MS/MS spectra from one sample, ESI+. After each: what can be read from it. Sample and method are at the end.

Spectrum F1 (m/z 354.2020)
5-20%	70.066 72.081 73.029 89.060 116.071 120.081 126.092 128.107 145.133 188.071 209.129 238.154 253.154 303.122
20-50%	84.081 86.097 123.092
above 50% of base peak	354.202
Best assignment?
Best ion formula, uncertain: C17H28N3O5+. Retention 62 s.
Annotated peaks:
354.202 C17H28N3O5+ precursor
253.154 C13H21N2O3+
238.154 C12H20N3O2+
209.129 C11H17N2O2+
188.071 C11H10NO2+
145.133 C7H17N2O+
128.107 C7H14NO+
126.092 C7H12NO+
123.092 C7H11N2+
120.081 C8H10N+
116.071 C5H10NO2+
86.097 C5H12N+
84.081 C5H10N+
73.029 C3H5O2+
72.081 C4H10N+
70.066 C4H8N+

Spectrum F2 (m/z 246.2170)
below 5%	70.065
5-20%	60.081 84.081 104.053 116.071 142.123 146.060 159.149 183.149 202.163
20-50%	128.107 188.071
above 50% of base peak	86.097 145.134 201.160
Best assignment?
Composition C12H28N3O2+; not identified further. Class: Carboxylic acids and derivatives. Retention 63 s.
Annotated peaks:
201.160 C10H21N2O2+ (C2H7N lost)
183.149 C10H19N2O+ (C2H9NO lost)
159.149 C8H19N2O+ (C4H9NO lost)
145.134 C7H17N2O+
142.123 C8H16NO+
128.107 C7H14NO+
116.071 C5H10NO2+
86.097 C5H12N+
84.081 C5H10N+
70.065 C4H8N+
60.081 C3H10N+

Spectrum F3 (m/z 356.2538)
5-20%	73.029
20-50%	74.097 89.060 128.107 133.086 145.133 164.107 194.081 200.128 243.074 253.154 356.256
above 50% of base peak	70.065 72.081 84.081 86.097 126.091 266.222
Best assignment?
Likely formula C18H33N3O4 ([M+H]+, ion C18H34N3O4+). Retention 63 s.
Annotated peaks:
356.256 C18H34N3O4+ precursor
266.222 C15H28N3O+ (C3H6O3 lost)
253.154 C13H21N2O3+
200.128 C10H18NO3+
194.081 C10H12NO3+
164.107 C10H14NO+
145.133 C7H17N2O+
128.107 C7H14NO+
126.091 C7H12NO+
86.097 C5H12N+
84.081 C5H10N+
74.097 C4H12N+
73.029 C3H5O2+
72.081 C4H10N+
70.065 C4H8N+

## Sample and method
Organism or sample type: Homo sapiens
Acquired on: Q Exactive
Study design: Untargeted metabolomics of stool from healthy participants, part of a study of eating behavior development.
Sample: material: stool; method: C18 RP-UHPLC, Q Exactive, positive mode; extract: ethanol-water (9:1); clinical group: healthy
Project: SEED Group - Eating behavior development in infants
Tags: Metabolomics
